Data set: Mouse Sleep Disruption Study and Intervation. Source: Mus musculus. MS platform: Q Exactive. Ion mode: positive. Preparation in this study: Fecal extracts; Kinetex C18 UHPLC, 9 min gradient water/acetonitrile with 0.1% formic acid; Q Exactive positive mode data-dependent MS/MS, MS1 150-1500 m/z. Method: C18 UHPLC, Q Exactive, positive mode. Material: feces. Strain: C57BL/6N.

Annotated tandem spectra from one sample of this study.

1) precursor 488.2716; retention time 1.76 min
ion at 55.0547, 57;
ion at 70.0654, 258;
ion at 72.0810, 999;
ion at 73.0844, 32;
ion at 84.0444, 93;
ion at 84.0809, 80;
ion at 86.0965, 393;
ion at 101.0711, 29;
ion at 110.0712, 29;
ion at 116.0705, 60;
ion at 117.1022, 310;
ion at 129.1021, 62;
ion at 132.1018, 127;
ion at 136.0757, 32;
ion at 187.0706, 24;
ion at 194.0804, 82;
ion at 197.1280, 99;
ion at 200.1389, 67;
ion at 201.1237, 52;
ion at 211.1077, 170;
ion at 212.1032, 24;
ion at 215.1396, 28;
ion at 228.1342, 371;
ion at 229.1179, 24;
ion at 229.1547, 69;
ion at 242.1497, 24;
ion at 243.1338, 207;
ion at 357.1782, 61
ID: Likely formula C21H37N5O8 ([M+H]+, ion C21H38N5O8+). Estimated probability 0.91.
Chance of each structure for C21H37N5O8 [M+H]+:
CC(C)CC(NC(=O)C(CCC(=O)O)NC(=O)C(CCC(N)=O)NC(=O)C(N)C(C)C)C(=O)O (in silico): 9%
CCC(C)C(NC(=O)C(CCC(=O)O)NC(=O)C(CCC(N)=O)NC(=O)C(N)C(C)C)C(=O)O (in silico): 4%
not listed: 87%
Annotated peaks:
m/z 55.0547 C4H7+
m/z 70.0654 C4H8N+
m/z 72.0810 C4H10N+
m/z 84.0444 C4H6NO+
m/z 84.0809 C5H10N+
m/z 86.0965 C5H12N+
m/z 116.0705 C5H10NO2+
m/z 117.1022 C5H13N2O+
m/z 129.1021 C6H13N2O+
m/z 132.1018 C6H14NO2+
m/z 194.0804 C10H12NO3+
m/z 197.1280 C10H17N2O2+
m/z 200.1389 C9H18N3O2+
m/z 201.1237 C9H17N2O3+
m/z 211.1077 C10H15N2O3+
m/z 228.1342 C10H18N3O3+
m/z 229.1547 C11H21N2O3+
m/z 243.1338 C11H19N2O4+

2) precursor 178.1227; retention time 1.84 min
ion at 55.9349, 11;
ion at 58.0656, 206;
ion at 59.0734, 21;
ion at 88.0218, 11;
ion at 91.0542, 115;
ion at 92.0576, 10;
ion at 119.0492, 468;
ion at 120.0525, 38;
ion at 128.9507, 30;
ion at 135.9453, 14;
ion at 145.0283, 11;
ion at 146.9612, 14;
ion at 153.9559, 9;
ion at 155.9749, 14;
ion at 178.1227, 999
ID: The ion is C11H16NO+. Estimated probability 1.00.
Chance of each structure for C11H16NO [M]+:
(3-formylphenyl)methyl-trimethylazanium, C[N+](C)(C)Cc1cccc(C=O)c1: 34%
(2-formylphenyl)methyl-trimethylazanium, C[N+](C)(C)Cc1ccccc1C=O: 27%
trimethyl(phenacyl)azanium, C[N+](C)(C)CC(=O)c1ccccc1: 16%
(4-formylphenyl)methyl-trimethylazanium, C[N+](C)(C)Cc1ccc(C=O)cc1: 4%
not listed: 19%
Annotated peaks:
m/z 58.0656 C3H8N+ (C8H8O lost)
m/z 91.0542 C7H7+ (C4H9NO lost)
m/z 119.0492 C8H7O+ (C3H9N lost)
m/z 178.1227 precursor

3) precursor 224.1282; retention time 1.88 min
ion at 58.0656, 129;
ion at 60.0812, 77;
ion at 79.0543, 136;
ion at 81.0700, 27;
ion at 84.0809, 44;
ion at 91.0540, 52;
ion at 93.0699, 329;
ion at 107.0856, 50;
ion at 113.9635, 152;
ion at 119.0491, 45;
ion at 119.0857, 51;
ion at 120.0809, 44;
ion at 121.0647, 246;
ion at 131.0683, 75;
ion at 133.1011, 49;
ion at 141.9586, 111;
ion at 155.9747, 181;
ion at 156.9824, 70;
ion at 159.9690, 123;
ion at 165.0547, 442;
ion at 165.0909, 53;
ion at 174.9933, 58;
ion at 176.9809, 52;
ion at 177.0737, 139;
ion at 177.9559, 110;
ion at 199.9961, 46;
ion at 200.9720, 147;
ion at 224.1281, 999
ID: The ion is C12H18NO3+. Estimated probability 0.95.
Annotated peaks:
m/z 58.0656 C3H8N+ (C9H10O3 lost)
m/z 60.0812 C3H10N+ (C9H8O3 lost)
m/z 79.0543 C6H7+ (C6H11NO3 lost)
m/z 81.0700 C6H9+ (C6H9NO3 lost)
m/z 84.0809 C5H10N+ (C7H8O3 lost)
m/z 91.0540 C7H7+ (C5H11NO3 lost)
m/z 93.0699 C7H9+ (C5H9NO3 lost)
m/z 107.0856 C8H11+ (C4H7NO3 lost)
m/z 119.0491 C8H7O+ (C4H11NO2 lost)
m/z 119.0857 C9H11+ (C3H7NO3 lost)
m/z 120.0809 C8H10N+ (C4H8O3 lost)
m/z 121.0647 C8H9O+ (C4H9NO2 lost)
m/z 133.1011 C10H13+ (C2H5NO3 lost)
m/z 165.0547 C9H9O3+ (C3H9N lost)
m/z 165.0909 C10H13O2+ (C2H5NO lost)
m/z 224.1281 precursor

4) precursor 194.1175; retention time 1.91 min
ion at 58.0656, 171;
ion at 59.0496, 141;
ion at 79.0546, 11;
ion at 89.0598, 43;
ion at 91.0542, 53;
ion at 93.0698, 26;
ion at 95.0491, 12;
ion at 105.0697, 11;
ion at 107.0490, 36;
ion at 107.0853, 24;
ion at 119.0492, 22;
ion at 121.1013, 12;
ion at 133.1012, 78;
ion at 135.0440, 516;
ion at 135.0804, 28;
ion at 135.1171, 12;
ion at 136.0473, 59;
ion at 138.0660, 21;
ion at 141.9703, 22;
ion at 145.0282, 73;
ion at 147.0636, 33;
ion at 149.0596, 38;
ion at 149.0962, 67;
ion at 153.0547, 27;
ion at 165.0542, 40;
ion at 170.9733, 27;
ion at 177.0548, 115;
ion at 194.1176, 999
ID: The ion is C11H16NO2+. Estimated probability 1.00.
Chance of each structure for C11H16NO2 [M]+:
(4-carboxyphenyl)methyl-trimethylazanium, C[N+](C)(C)Cc1ccc(C(=O)O)cc1: 15%
not listed: 85%
Annotated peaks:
m/z 58.0656 C3H8N+ (C8H8O2 lost)
m/z 59.0496 C3H7O+ (C8H9NO lost)
m/z 91.0542 C7H7+ (C4H9NO2 lost)
m/z 93.0698 C7H9+ (C4H7NO2 lost)
m/z 107.0490 C7H7O+ (C4H9NO lost)
m/z 107.0853 C8H11+ (C3H5NO2 lost)
m/z 119.0492 C8H7O+ (C3H9NO lost)
m/z 133.1012 C10H13+ (CH3NO2 lost)
m/z 135.0440 C8H7O2+ (C3H9N lost)
m/z 135.0804 C9H11O+ (C2H5NO lost)
m/z 149.0596 C9H9O2+ (C2H7N lost)
m/z 149.0962 C10H13O+ (CH3NO lost)
m/z 194.1176 precursor

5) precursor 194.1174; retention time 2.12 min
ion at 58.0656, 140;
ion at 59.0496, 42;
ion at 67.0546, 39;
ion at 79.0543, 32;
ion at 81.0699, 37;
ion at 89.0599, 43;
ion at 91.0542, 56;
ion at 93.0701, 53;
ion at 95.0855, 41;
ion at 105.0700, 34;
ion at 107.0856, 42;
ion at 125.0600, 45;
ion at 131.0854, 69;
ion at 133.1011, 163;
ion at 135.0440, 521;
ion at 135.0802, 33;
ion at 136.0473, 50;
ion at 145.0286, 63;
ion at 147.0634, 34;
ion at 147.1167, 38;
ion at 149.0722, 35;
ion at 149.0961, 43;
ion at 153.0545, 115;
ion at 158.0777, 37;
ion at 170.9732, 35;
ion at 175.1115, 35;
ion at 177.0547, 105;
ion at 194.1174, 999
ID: The ion is C11H16NO2+. Estimated probability 1.00.
Annotated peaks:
m/z 58.0656 C3H8N+ (C8H8O2 lost)
m/z 59.0496 C3H7O+ (C8H9NO lost)
m/z 67.0546 C5H7+ (C6H9NO2 lost)
m/z 79.0543 C6H7+ (C5H9NO2 lost)
m/z 81.0699 C6H9+ (C5H7NO2 lost)
m/z 91.0542 C7H7+ (C4H9NO2 lost)
m/z 93.0701 C7H9+ (C4H7NO2 lost)
m/z 95.0855 C7H11+ (C4H5NO2 lost)
m/z 105.0700 C8H9+ (C3H7NO2 lost)
m/z 107.0856 C8H11+ (C3H5NO2 lost)
m/z 125.0600 C7H9O2+ (C4H7N lost)
m/z 131.0854 C10H11+ (CH5NO2 lost)
m/z 133.1011 C10H13+ (CH3NO2 lost)
m/z 135.0440 C8H7O2+ (C3H9N lost)
m/z 135.0802 C9H11O+ (C2H5NO lost)
m/z 149.0961 C10H13O+ (CH3NO lost)
m/z 194.1174 precursor

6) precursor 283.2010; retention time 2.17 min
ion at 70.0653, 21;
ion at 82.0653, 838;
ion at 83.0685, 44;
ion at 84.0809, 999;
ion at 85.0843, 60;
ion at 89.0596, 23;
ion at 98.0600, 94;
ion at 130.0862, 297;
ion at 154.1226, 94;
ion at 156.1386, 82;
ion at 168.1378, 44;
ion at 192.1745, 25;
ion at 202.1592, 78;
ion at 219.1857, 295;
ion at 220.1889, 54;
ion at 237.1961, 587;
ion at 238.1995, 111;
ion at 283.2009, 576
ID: The ion is C15H27N2O3+. Likely class: Carboxylic acids and derivatives. Estimated probability 0.96.
Annotated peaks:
m/z 82.0653 C5H8N+
m/z 84.0809 C5H10N+ (C10H17NO3 lost)
m/z 98.0600 C5H8NO+ (C10H19NO2 lost)
m/z 130.0862 C6H12NO2+ (C9H15NO lost)
m/z 154.1226 C9H16NO+ (C6H11NO2 lost)
m/z 156.1386 C9H18NO+ (C6H9NO2 lost)
m/z 168.1378 C10H18NO+ (C5H9NO2 lost)
m/z 202.1592 C14H20N+ (CH7NO3 lost)
m/z 219.1857 C14H23N2+ (CH2O2 + H2O lost)
m/z 237.1961 C14H25N2O+ (CH2O2 lost)
m/z 283.2009 precursor

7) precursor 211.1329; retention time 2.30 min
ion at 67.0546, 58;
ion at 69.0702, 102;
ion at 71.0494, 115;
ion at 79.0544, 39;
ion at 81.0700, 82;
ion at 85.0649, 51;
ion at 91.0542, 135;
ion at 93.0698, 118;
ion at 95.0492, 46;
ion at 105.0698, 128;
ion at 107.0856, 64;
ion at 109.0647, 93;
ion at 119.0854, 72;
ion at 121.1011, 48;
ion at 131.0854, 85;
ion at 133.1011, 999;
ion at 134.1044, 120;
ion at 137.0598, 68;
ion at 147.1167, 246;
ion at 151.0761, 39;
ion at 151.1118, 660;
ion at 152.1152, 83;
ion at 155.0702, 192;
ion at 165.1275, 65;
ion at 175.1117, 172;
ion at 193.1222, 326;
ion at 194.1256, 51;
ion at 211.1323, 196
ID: Putatively Jasmonic acid (C12H18O3, [M+H]+): C(=O)(O)CC1CCC(=O)C1CC=CCC Stereochemistry is not determined.
Annotated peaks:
m/z 67.0546 C5H7+ (C7H12O3 lost)
m/z 69.0702 C5H9+ (C7H10O3 lost)
m/z 71.0494 C4H7O+ (C8H12O2 lost)
m/z 79.0544 C6H7+ (C6H12O3 lost)
m/z 81.0700 C6H9+ (C6H10O3 lost)
m/z 85.0649 C5H9O+ (C7H10O2 lost)
m/z 91.0542 C7H7+ (C5H12O3 lost)
m/z 93.0698 C7H9+ (C5H10O3 lost)
m/z 95.0492 C6H7O+ (C6H12O2 lost)
m/z 105.0698 C8H9+ (C4H10O3 lost)
m/z 107.0856 C8H11+ (C4H8O3 lost)
m/z 109.0647 C7H9O+ (C5H10O2 lost)
m/z 119.0854 C9H11+ (C3H8O3 lost)
m/z 131.0854 C10H11+ (C2H8O3 lost)
m/z 133.1011 C10H13+ (C2H6O3 lost)
m/z 137.0598 C8H9O2+ (C4H10O lost)
m/z 147.1167 C11H15+ (CH2O2 + H2O lost)
m/z 151.0761 C9H11O2+ (C3H8O lost)
m/z 151.1118 C10H15O+ (C2H4O2 lost)
m/z 155.0702 C8H11O3+ (C4H8 lost)
m/z 165.1275 C11H17O+ (CH2O2 lost)
m/z 175.1117 C12H15O+ (2 H2O lost)
m/z 193.1222 C12H17O2+ (H2O lost)
m/z 211.1323 precursor

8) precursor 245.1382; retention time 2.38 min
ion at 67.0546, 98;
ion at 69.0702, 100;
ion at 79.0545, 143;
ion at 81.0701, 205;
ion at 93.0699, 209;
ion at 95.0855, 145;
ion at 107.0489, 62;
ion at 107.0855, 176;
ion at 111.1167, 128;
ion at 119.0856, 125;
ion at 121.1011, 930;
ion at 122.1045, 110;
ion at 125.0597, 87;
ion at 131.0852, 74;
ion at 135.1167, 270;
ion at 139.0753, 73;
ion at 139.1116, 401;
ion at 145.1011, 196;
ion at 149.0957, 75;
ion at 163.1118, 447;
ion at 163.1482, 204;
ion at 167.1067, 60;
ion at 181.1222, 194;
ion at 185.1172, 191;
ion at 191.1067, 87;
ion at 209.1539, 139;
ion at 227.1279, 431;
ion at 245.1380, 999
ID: The ion is C12H21O5+. Estimated probability 1.00.
Annotated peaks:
m/z 67.0546 C5H7+ (C7H14O5 lost)
m/z 69.0702 C5H9+ (C7H12O5 lost)
m/z 79.0545 C6H7+ (C6H14O5 lost)
m/z 81.0701 C6H9+ (C6H12O5 lost)
m/z 93.0699 C7H9+ (C5H12O5 lost)
m/z 95.0855 C7H11+ (C5H10O5 lost)
m/z 107.0489 C7H7O+ (C5H14O4 lost)
m/z 107.0855 C8H11+ (C4H10O5 lost)
m/z 111.1167 C8H15+ (C4H6O5 lost)
m/z 119.0856 C9H11+ (C3H10O5 lost)
m/z 125.0597 C7H9O2+ (C5H12O3 lost)
m/z 131.0852 C10H11+ (C2H10O5 lost)
m/z 135.1167 C10H15+ (C2H6O5 lost)
m/z 139.0753 C8H11O2+ (C4H10O3 lost)
m/z 139.1116 C9H15O+ (C3H6O4 lost)
m/z 145.1011 C11H13+ (CH8O5 lost)
m/z 149.0957 C10H13O+ (C2H8O4 lost)
m/z 163.1118 C11H15O+ (CH6O4 lost)
m/z 167.1067 C10H15O2+ (C2H6O3 lost)
m/z 181.1222 C11H17O2+ (CH2O2 + H2O lost)
m/z 185.1172 C10H17O3+ (C2H4O2 lost)
m/z 191.1067 C12H15O2+ (3 H2O lost)
m/z 227.1279 C12H19O4+ (H2O lost)
m/z 245.1380 precursor

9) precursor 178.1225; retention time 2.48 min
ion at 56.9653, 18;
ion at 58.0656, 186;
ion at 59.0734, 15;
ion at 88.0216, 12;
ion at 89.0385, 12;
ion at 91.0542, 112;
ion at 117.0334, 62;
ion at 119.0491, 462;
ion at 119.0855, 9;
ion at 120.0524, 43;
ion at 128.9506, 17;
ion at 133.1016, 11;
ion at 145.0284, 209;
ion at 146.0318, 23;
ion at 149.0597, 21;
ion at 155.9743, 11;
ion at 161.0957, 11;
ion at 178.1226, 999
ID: The ion is C11H16NO+. Estimated probability 1.00.
Chance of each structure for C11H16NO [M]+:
(2-formylphenyl)methyl-trimethylazanium, C[N+](C)(C)Cc1ccccc1C=O: 16%
trimethyl(phenacyl)azanium, C[N+](C)(C)CC(=O)c1ccccc1: 9%
(3-formylphenyl)methyl-trimethylazanium, C[N+](C)(C)Cc1cccc(C=O)c1: 6%
not listed: 69%
Annotated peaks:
m/z 58.0656 C3H8N+ (C8H8O lost)
m/z 91.0542 C7H7+ (C4H9NO lost)
m/z 119.0491 C8H7O+ (C3H9N lost)
m/z 178.1226 precursor

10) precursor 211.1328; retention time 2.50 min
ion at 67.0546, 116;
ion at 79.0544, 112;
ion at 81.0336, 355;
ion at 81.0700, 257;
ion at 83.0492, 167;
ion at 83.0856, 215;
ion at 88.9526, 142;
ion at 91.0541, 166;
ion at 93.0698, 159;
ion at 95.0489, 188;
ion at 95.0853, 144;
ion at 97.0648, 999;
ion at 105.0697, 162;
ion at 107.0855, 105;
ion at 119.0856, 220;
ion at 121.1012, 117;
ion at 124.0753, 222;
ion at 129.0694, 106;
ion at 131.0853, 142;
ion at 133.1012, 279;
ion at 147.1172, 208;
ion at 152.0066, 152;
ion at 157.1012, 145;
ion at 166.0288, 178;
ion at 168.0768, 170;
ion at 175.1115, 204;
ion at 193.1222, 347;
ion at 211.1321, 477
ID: The ion is C12H19O3+. Estimated probability 1.00.
Annotated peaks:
m/z 67.0546 C5H7+ (C7H12O3 lost)
m/z 79.0544 C6H7+ (C6H12O3 lost)
m/z 81.0336 C5H5O+ (C7H14O2 lost)
m/z 81.0700 C6H9+ (C6H10O3 lost)
m/z 83.0492 C5H7O+ (C7H12O2 lost)
m/z 83.0856 C6H11+ (C6H8O3 lost)
m/z 91.0541 C7H7+ (C5H12O3 lost)
m/z 93.0698 C7H9+ (C5H10O3 lost)
m/z 95.0489 C6H7O+ (C6H12O2 lost)
m/z 95.0853 C7H11+ (C5H8O3 lost)
m/z 97.0648 C6H9O+ (C6H10O2 lost)
m/z 105.0697 C8H9+ (C4H10O3 lost)
m/z 107.0855 C8H11+ (C4H8O3 lost)
m/z 119.0856 C9H11+ (C3H8O3 lost)
m/z 129.0694 C10H9+ (C2H10O3 lost)
m/z 131.0853 C10H11+ (C2H8O3 lost)
m/z 133.1012 C10H13+ (C2H6O3 lost)
m/z 147.1172 C11H15+ (CH2O2 + H2O lost)
m/z 157.1012 C12H13+ (3 H2O lost)
m/z 175.1115 C12H15O+ (2 H2O lost)
m/z 193.1222 C12H17O2+ (H2O lost)
m/z 211.1321 precursor

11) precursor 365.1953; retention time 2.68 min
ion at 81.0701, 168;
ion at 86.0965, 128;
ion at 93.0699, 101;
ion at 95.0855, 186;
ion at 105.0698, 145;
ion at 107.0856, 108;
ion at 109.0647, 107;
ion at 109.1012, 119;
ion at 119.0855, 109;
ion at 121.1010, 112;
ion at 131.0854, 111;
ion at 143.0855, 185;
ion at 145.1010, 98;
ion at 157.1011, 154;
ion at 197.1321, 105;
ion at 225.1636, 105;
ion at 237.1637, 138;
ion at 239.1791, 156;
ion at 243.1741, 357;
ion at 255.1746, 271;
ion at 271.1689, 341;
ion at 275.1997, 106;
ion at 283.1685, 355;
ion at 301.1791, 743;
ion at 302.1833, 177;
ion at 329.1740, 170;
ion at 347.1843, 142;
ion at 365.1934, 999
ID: Ion C20H29O6+; neutral C20H28O6, RDBE 7; structure open.
Annotated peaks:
m/z 81.0701 C6H9+
m/z 93.0699 C7H9+
m/z 95.0855 C7H11+
m/z 105.0698 C8H9+
m/z 107.0856 C8H11+
m/z 109.0647 C7H9O+
m/z 109.1012 C8H13+
m/z 119.0855 C9H11+
m/z 131.0854 C10H11+
m/z 143.0855 C11H11+
m/z 145.1010 C11H13+
m/z 157.1011 C12H13+
m/z 197.1321 C15H17+ (C5H12O6 lost)
m/z 225.1636 C17H21+ (C3H8O6 lost)
m/z 237.1637 C18H21+ (C2H8O6 lost)
m/z 239.1791 C18H23+ (C2H6O6 lost)
m/z 243.1741 C17H23O+ (C3H6O5 lost)
m/z 255.1746 C18H23O+ (C2H6O5 lost)
m/z 271.1689 C18H23O2+ (C2H6O4 lost)
m/z 275.1997 C18H27O2+ (C2H2O4 lost)
m/z 283.1685 C19H23O2+ (CH6O4 lost)
m/z 301.1791 C19H25O3+ (CH2O2 + H2O lost)
m/z 329.1740 C20H25O4+ (2 H2O lost)
m/z 347.1843 C20H27O5+ (H2O lost)
m/z 365.1934 precursor

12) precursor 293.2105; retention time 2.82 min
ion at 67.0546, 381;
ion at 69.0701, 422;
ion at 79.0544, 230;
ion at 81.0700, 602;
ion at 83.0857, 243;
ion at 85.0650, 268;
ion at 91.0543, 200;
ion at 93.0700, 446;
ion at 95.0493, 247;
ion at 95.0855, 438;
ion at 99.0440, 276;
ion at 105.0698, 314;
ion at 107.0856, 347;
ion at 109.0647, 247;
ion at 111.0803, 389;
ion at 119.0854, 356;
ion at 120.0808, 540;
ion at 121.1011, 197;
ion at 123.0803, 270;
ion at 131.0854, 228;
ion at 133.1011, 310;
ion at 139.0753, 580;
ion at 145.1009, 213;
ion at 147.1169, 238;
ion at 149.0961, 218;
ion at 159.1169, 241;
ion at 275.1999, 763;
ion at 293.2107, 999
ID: Formula only (level 4): ion C18H29O3+; adduct uncertain.
Annotated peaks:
m/z 67.0546 C5H7+
m/z 69.0701 C5H9+
m/z 79.0544 C6H7+
m/z 81.0700 C6H9+
m/z 83.0857 C6H11+
m/z 85.0650 C5H9O+
m/z 91.0543 C7H7+
m/z 93.0700 C7H9+
m/z 95.0493 C6H7O+ (C12H22O2 lost)
m/z 95.0855 C7H11+ (C11H18O3 lost)
m/z 99.0440 C5H7O2+ (C13H22O lost)
m/z 105.0698 C8H9+ (C10H20O3 lost)
m/z 107.0856 C8H11+ (C10H18O3 lost)
m/z 109.0647 C7H9O+ (C11H20O2 lost)
m/z 111.0803 C7H11O+ (C11H18O2 lost)
m/z 119.0854 C9H11+ (C9H18O3 lost)
m/z 123.0803 C8H11O+ (C10H18O2 lost)
m/z 131.0854 C10H11+ (C8H18O3 lost)
m/z 133.1011 C10H13+ (C8H16O3 lost)
m/z 139.0753 C8H11O2+ (C10H18O lost)
m/z 145.1009 C11H13+ (C7H16O3 lost)
m/z 147.1169 C11H15+ (C7H14O3 lost)
m/z 149.0961 C10H13O+ (C8H16O2 lost)
m/z 159.1169 C12H15+ (C6H14O3 lost)
m/z 275.1999 C18H27O2+ (H2O lost)
m/z 293.2107 precursor

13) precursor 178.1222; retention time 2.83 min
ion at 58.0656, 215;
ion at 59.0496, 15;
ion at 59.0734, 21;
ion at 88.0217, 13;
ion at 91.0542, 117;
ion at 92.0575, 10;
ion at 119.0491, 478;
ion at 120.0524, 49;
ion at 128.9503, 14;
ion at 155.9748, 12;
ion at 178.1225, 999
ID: The ion is C11H16NO+. Estimated probability 1.00.
Chance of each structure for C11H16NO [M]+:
(3-formylphenyl)methyl-trimethylazanium, C[N+](C)(C)Cc1cccc(C=O)c1: 34%
(2-formylphenyl)methyl-trimethylazanium, C[N+](C)(C)Cc1ccccc1C=O: 27%
trimethyl(phenacyl)azanium, C[N+](C)(C)CC(=O)c1ccccc1: 16%
(4-formylphenyl)methyl-trimethylazanium, C[N+](C)(C)Cc1ccc(C=O)cc1: 4%
not listed: 19%
Annotated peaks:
m/z 58.0656 C3H8N+ (C8H8O lost)
m/z 91.0542 C7H7+ (C4H9NO lost)
m/z 119.0491 C8H7O+ (C3H9N lost)
m/z 178.1225 precursor

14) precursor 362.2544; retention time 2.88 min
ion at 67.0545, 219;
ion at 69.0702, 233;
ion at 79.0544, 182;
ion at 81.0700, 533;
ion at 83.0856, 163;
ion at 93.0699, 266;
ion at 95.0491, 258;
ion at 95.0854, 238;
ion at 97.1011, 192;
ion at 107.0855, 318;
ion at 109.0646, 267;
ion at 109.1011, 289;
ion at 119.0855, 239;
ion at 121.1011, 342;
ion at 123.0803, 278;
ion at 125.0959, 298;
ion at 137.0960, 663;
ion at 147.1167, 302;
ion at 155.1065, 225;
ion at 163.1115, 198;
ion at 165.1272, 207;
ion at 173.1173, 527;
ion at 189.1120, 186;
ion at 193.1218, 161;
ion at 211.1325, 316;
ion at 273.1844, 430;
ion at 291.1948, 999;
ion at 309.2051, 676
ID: The ion is C18H36NO6+. Estimated probability 1.00.
Annotated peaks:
m/z 67.0545 C5H7+
m/z 69.0702 C5H9+
m/z 79.0544 C6H7+
m/z 81.0700 C6H9+
m/z 83.0856 C6H11+
m/z 93.0699 C7H9+
m/z 95.0491 C6H7O+
m/z 95.0854 C7H11+
m/z 97.1011 C7H13+
m/z 107.0855 C8H11+
m/z 109.0646 C7H9O+
m/z 109.1011 C8H13+
m/z 119.0855 C9H11+
m/z 123.0803 C8H11O+
m/z 125.0959 C8H13O+
m/z 137.0960 C9H13O+
m/z 147.1167 C11H15+
m/z 155.1065 C9H15O2+
m/z 163.1115 C11H15O+ (C7H21NO5 lost)
m/z 165.1272 C11H17O+ (C7H19NO5 lost)
m/z 173.1173 C9H17O3+ (C9H19NO3 lost)
m/z 189.1120 C9H17O4+ (C9H19NO2 lost)
m/z 193.1218 C12H17O2+ (C6H19NO4 lost)
m/z 273.1844 C18H25O2+ (H11NO4 lost)
m/z 291.1948 C18H27O3+ (H9NO3 lost)
m/z 309.2051 C18H29O4+ (2 H2O + NH3 lost)

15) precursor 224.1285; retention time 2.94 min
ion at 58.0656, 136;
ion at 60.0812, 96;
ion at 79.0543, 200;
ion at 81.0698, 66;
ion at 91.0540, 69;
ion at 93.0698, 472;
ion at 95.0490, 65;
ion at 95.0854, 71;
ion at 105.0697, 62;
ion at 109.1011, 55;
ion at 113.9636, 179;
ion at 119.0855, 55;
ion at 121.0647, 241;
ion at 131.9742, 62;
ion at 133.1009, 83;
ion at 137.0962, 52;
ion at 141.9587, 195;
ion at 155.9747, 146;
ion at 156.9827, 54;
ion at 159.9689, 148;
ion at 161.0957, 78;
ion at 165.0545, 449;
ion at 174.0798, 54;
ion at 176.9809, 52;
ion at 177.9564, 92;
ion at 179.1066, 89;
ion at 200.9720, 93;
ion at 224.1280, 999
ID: The ion is C12H18NO3+. Estimated probability 1.00.
Annotated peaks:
m/z 58.0656 C3H8N+ (C9H10O3 lost)
m/z 60.0812 C3H10N+ (C9H8O3 lost)
m/z 79.0543 C6H7+ (C6H11NO3 lost)
m/z 81.0698 C6H9+ (C6H9NO3 lost)
m/z 91.0540 C7H7+ (C5H11NO3 lost)
m/z 93.0698 C7H9+ (C5H9NO3 lost)
m/z 95.0490 C6H7O+ (C6H11NO2 lost)
m/z 95.0854 C7H11+ (C5H7NO3 lost)
m/z 105.0697 C8H9+ (C4H9NO3 lost)
m/z 109.1011 C8H13+ (C4H5NO3 lost)
m/z 119.0855 C9H11+ (C3H7NO3 lost)
m/z 121.0647 C8H9O+ (C4H9NO2 lost)
m/z 133.1009 C10H13+ (C2H5NO3 lost)
m/z 137.0962 C9H13O+ (C3H5NO2 lost)
m/z 161.0957 C11H13O+ (CH5NO2 lost)
m/z 165.0545 C9H9O3+ (C3H9N lost)
m/z 179.1066 C11H15O2+ (CH3NO lost)
m/z 224.1280 precursor

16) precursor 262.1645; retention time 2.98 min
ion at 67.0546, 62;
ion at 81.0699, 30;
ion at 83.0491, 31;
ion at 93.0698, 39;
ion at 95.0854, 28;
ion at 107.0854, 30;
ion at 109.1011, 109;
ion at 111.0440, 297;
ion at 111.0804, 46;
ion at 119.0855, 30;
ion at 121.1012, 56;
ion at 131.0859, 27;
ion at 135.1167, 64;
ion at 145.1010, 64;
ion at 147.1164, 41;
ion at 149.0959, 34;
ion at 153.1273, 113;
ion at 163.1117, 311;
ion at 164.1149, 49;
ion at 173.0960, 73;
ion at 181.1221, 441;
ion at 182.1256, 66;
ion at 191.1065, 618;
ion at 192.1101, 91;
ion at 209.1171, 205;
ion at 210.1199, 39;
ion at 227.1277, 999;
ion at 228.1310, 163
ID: Likely formula C12H20O5 ([M+NH4]+, ion C12H24NO5+). Estimated probability 0.99.
Chance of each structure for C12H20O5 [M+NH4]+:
4-Oxododecanedioic acid, O=C(O)CCCCCCCC(=O)CCC(=O)O: 30%
6-Oxododecanedioic acid, O=C(O)CCCCCC(=O)CCCCC(=O)O: 4%
not listed: 66%
Annotated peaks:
m/z 67.0546 C5H7+ (C7H17NO5 lost)
m/z 109.1011 C8H13+ (C4H11NO5 lost)
m/z 111.0440 C6H7O2+ (C6H17NO3 lost)
m/z 111.0804 C7H11O+ (C5H13NO4 lost)
m/z 135.1167 C10H15+ (C2H9NO5 lost)
m/z 145.1010 C11H13+ (CH11NO5 lost)
m/z 147.1164 C11H15+ (CH9NO5 lost)
m/z 153.1273 C10H17O+ (C2H7NO4 lost)
m/z 163.1117 C11H15O+ (CH9NO4 lost)
m/z 173.0960 C12H13O+ (H11NO4 lost)
m/z 181.1221 C11H17O2+ (CH7NO3 lost)
m/z 191.1065 C12H15O2+ (H9NO3 lost)
m/z 209.1171 C12H17O3+ (2 H2O + NH3 lost)
m/z 227.1277 C12H19O4+ (H2O + NH3 lost)

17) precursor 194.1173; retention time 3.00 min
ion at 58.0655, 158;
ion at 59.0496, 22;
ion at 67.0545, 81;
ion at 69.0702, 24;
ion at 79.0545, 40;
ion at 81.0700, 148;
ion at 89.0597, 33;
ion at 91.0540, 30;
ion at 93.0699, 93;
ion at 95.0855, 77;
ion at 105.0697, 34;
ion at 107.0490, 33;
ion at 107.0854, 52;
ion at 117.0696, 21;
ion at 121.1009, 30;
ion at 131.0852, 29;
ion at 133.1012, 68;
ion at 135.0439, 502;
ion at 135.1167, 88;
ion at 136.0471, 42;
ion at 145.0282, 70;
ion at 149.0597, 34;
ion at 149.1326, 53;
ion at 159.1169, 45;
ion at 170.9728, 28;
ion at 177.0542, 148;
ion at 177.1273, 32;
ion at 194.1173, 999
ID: The ion is C11H16NO2+. Estimated probability 1.00.
Chance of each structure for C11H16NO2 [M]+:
(4-carboxyphenyl)methyl-trimethylazanium, C[N+](C)(C)Cc1ccc(C(=O)O)cc1: 15%
not listed: 85%
Annotated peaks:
m/z 58.0655 C3H8N+ (C8H8O2 lost)
m/z 59.0496 C3H7O+ (C8H9NO lost)
m/z 67.0545 C5H7+ (C6H9NO2 lost)
m/z 69.0702 C5H9+ (C6H7NO2 lost)
m/z 79.0545 C6H7+ (C5H9NO2 lost)
m/z 81.0700 C6H9+ (C5H7NO2 lost)
m/z 91.0540 C7H7+ (C4H9NO2 lost)
m/z 93.0699 C7H9+ (C4H7NO2 lost)
m/z 95.0855 C7H11+ (C4H5NO2 lost)
m/z 105.0697 C8H9+ (C3H7NO2 lost)
m/z 107.0490 C7H7O+ (C4H9NO lost)
m/z 107.0854 C8H11+ (C3H5NO2 lost)
m/z 117.0696 C9H9+ (C2H7NO2 lost)
m/z 131.0852 C10H11+ (CH5NO2 lost)
m/z 133.1012 C10H13+ (CH3NO2 lost)
m/z 135.0439 C8H7O2+ (C3H9N lost)
m/z 135.1167 C10H15+ (CHNO2 lost)
m/z 149.0597 C9H9O2+ (C2H7N lost)
m/z 194.1173 precursor

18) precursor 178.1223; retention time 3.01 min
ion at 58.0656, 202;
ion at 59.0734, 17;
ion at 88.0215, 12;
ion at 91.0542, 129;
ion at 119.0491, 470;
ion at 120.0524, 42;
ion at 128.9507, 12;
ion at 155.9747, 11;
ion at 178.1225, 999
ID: The ion is C11H16NO+. Estimated probability 1.00.
Chance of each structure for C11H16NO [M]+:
(3-formylphenyl)methyl-trimethylazanium, C[N+](C)(C)Cc1cccc(C=O)c1: 34%
(2-formylphenyl)methyl-trimethylazanium, C[N+](C)(C)Cc1ccccc1C=O: 27%
trimethyl(phenacyl)azanium, C[N+](C)(C)CC(=O)c1ccccc1: 16%
(4-formylphenyl)methyl-trimethylazanium, C[N+](C)(C)Cc1ccc(C=O)cc1: 4%
not listed: 19%
Annotated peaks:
m/z 58.0656 C3H8N+ (C8H8O lost)
m/z 91.0542 C7H7+ (C4H9NO lost)
m/z 119.0491 C8H7O+ (C3H9N lost)
m/z 178.1225 precursor

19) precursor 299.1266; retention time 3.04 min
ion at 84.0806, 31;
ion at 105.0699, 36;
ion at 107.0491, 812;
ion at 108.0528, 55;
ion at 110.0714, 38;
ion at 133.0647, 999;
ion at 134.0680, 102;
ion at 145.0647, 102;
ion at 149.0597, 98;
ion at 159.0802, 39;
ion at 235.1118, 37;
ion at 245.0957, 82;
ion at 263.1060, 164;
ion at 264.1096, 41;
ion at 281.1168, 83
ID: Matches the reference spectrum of Enterolactone. Formula C18H18O4, ion [M+H]+, structure O=C1OCC(Cc2cccc(O)c2)C1Cc1cccc(O)c1.
Annotated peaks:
m/z 105.0699 C8H9+ (C10H10O4 lost)
m/z 107.0491 C7H7O+ (C11H12O3 lost)
m/z 133.0647 C9H9O+ (C9H10O3 lost)
m/z 145.0647 C10H9O+ (C8H10O3 lost)
m/z 149.0597 C9H9O2+ (C9H10O2 lost)
m/z 159.0802 C11H11O+ (C7H8O3 lost)
m/z 235.1118 C17H15O+ (CH2O2 + H2O lost)
m/z 245.0957 C18H13O+ (3 H2O lost)
m/z 263.1060 C18H15O2+ (2 H2O lost)
m/z 281.1168 C18H17O3+ (H2O lost)

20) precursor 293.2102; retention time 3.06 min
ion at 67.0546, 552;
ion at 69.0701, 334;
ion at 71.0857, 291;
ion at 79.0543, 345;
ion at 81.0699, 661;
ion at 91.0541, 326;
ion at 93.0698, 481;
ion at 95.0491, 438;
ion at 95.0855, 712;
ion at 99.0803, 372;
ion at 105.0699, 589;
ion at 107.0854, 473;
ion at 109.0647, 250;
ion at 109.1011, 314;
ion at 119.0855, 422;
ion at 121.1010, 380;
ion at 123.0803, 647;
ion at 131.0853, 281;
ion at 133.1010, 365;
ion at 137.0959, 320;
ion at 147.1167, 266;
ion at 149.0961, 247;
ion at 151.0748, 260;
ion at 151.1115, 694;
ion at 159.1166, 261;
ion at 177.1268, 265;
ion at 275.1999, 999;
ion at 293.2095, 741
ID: The ion is C18H29O3+. Estimated probability 1.00.
Annotated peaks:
m/z 67.0546 C5H7+
m/z 69.0701 C5H9+
m/z 71.0857 C5H11+
m/z 79.0543 C6H7+
m/z 81.0699 C6H9+
m/z 91.0541 C7H7+
m/z 93.0698 C7H9+
m/z 95.0491 C6H7O+ (C12H22O2 lost)
m/z 95.0855 C7H11+ (C11H18O3 lost)
m/z 99.0803 C6H11O+ (C12H18O2 lost)
m/z 105.0699 C8H9+ (C10H20O3 lost)
m/z 107.0854 C8H11+ (C10H18O3 lost)
m/z 109.0647 C7H9O+ (C11H20O2 lost)
m/z 109.1011 C8H13+ (C10H16O3 lost)
m/z 119.0855 C9H11+ (C9H18O3 lost)
m/z 123.0803 C8H11O+ (C10H18O2 lost)
m/z 131.0853 C10H11+ (C8H18O3 lost)
m/z 133.1010 C10H13+ (C8H16O3 lost)
m/z 137.0959 C9H13O+ (C9H16O2 lost)
m/z 147.1167 C11H15+ (C7H14O3 lost)
m/z 149.0961 C10H13O+ (C8H16O2 lost)
m/z 151.0748 C9H11O2+ (C9H18O lost)
m/z 151.1115 C10H15O+ (C8H14O2 lost)
m/z 159.1166 C12H15+ (C6H14O3 lost)
m/z 177.1268 C12H17O+ (C6H12O2 lost)
m/z 275.1999 C18H27O2+ (H2O lost)
m/z 293.2095 precursor

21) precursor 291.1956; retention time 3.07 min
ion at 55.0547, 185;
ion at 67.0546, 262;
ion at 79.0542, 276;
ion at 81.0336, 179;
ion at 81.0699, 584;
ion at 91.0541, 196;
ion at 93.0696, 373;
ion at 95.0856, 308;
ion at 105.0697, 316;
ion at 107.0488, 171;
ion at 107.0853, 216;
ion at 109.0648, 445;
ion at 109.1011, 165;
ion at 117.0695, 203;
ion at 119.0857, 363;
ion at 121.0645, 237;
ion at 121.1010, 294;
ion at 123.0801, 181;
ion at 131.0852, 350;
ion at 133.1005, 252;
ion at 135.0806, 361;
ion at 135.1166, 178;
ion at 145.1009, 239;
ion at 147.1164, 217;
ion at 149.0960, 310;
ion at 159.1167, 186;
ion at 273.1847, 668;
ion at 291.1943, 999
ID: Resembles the [M+H-H2O]+ spectrum of FA 18:3;O2 (m/z 293.2111); the precursor differs by -H2. Ion formula C18H27O3+. The link is tentative.
Annotated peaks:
m/z 55.0547 C4H7+
m/z 67.0546 C5H7+
m/z 79.0542 C6H7+
m/z 81.0336 C5H5O+
m/z 81.0699 C6H9+
m/z 91.0541 C7H7+
m/z 93.0696 C7H9+ (C11H18O3 lost)
m/z 95.0856 C7H11+ (C11H16O3 lost)
m/z 105.0697 C8H9+ (C10H18O3 lost)
m/z 107.0488 C7H7O+ (C11H20O2 lost)
m/z 107.0853 C8H11+ (C10H16O3 lost)
m/z 109.0648 C7H9O+ (C11H18O2 lost)
m/z 109.1011 C8H13+ (C10H14O3 lost)
m/z 117.0695 C9H9+ (C9H18O3 lost)
m/z 119.0857 C9H11+ (C9H16O3 lost)
m/z 121.0645 C8H9O+ (C10H18O2 lost)
m/z 123.0801 C8H11O+ (C10H16O2 lost)
m/z 131.0852 C10H11+ (C8H16O3 lost)
m/z 133.1005 C10H13+ (C8H14O3 lost)
m/z 135.0806 C9H11O+ (C9H16O2 lost)
m/z 135.1166 C10H15+ (C8H12O3 lost)
m/z 145.1009 C11H13+ (C7H14O3 lost)
m/z 147.1164 C11H15+ (C7H12O3 lost)
m/z 149.0960 C10H13O+ (C8H14O2 lost)
m/z 159.1167 C12H15+ (C6H12O3 lost)
m/z 273.1847 C18H25O2+ (H2O lost)
m/z 291.1943 precursor

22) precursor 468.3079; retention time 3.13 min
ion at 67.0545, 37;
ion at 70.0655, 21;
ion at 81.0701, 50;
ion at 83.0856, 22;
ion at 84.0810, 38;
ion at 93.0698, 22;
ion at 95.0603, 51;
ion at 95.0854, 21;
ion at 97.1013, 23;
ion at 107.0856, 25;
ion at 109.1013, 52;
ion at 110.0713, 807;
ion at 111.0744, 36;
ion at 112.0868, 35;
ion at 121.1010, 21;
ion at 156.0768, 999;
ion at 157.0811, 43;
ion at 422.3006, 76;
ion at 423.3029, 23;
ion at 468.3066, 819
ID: Likely formula C24H41N3O6 ([M+H]+, ion C24H42N3O6+). Estimated probability 0.94.
Annotated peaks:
m/z 81.0701 C6H9+
m/z 95.0603 C5H7N2+
m/z 109.1013 C8H13+
m/z 110.0713 C5H8N3+
m/z 156.0768 C6H10N3O2+
m/z 422.3006 C23H40N3O4+ (CH2O2 lost)
m/z 468.3066 precursor
